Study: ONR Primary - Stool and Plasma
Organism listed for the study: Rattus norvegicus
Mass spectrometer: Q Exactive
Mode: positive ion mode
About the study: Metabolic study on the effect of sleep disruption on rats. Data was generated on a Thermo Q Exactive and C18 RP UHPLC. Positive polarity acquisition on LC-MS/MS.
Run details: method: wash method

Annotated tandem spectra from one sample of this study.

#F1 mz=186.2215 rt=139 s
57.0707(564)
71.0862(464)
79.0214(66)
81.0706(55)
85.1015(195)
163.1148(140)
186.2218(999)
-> Composition C12H28N+; not identified further. Likely class: Organonitrogen compounds. (p = 1.00).
Fragment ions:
  57.0707 C4H9+
  71.0862 C5H11+
  85.1015 C6H13+
  186.2218 C12H28N+ precursor

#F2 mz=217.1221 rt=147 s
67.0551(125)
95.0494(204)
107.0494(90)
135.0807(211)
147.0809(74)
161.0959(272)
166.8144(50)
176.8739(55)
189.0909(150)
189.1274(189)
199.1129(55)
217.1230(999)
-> Composition C14H17O2+; not identified further. (p = 0.99).
Fragment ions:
  67.0551 C5H7+
  95.0494 C6H7O+
  107.0494 C7H7O+
  135.0807 C9H11O+ (loss of C5H6O)
  147.0809 C10H11O+ (loss of C4H6O)
  161.0959 C11H13O+ (loss of C3H4O)
  189.0909 C12H13O2+ (loss of C2H4)
  189.1274 C13H17O+ (loss of CO)
  199.1129 C14H15O+ (loss of H2O)
  217.1230 C14H17O2+ precursor

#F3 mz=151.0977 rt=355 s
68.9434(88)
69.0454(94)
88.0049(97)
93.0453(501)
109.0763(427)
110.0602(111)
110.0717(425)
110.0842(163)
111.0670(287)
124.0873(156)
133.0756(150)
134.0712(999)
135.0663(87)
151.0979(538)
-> Composition C7H11N4+; not identified further. (p = 0.99).
Fragment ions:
  69.0454 C3H5N2+ (loss of C4H6N2)
  93.0453 C5H5N2+ (loss of C2H6N2)
  109.0763 C6H9N2+ (loss of CH2N2)
  110.0717 C5H8N3+ (loss of C2H3N)
  111.0670 C4H7N4+ (loss of C3H4)
  124.0873 C6H10N3+ (loss of HCN)
  134.0712 C7H8N3+ (loss of NH3)
  135.0663 C6H7N4+ (loss of CH4)
  151.0979 C7H11N4+ precursor

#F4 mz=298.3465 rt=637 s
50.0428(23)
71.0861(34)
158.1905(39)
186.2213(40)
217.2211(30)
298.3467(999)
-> Composition C20H44N+; not identified further. Likely class: Organonitrogen compounds. (p = 1.00).
Fragment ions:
  71.0861 C5H11+
  158.1905 C10H24N+
  186.2213 C12H28N+
  298.3467 C20H44N+ precursor

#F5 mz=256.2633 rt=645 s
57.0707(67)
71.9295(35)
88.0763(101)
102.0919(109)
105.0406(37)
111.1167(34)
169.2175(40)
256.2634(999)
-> Likely formula C16H33NO ([M+H]+, ion C16H34NO+). (p = 0.94).
Fragment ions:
  57.0707 C4H9+
  88.0763 C4H10NO+
  102.0919 C5H12NO+
  111.1167 C8H15+
  256.2634 C16H34NO+ precursor
Ranked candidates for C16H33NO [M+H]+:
  Palmitamide, CCCCCCCCCCCCCCCC(N)=O 0.21
  4-Dodecylmorpholine, CCCCCCCCCCCCN1CCOCC1 0.04
  none of these 0.75

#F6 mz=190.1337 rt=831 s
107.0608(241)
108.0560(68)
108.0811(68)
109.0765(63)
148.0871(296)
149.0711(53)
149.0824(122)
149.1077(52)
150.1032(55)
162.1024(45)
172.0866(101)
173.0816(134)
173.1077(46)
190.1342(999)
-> Composition C11H16N3+; not identified further. Another ion of the same compound would help confirm this. (p = 0.91).
Fragment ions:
  107.0608 C6H7N2+ (loss of C5H9N)
  108.0560 C5H6N3+ (loss of C6H10)
  108.0811 C7H10N+ (loss of C4H6N2)
  109.0765 C6H9N2+ (loss of C5H7N)
  148.0871 C8H10N3+ (loss of C3H6)
  149.1077 C9H13N2+ (loss of C2H3N)
  150.1032 C8H12N3+ (loss of C3H4)
  162.1024 C9H12N3+ (loss of C2H4)
  173.1077 C11H13N2+ (loss of NH3)
  190.1342 C11H16N3+ precursor
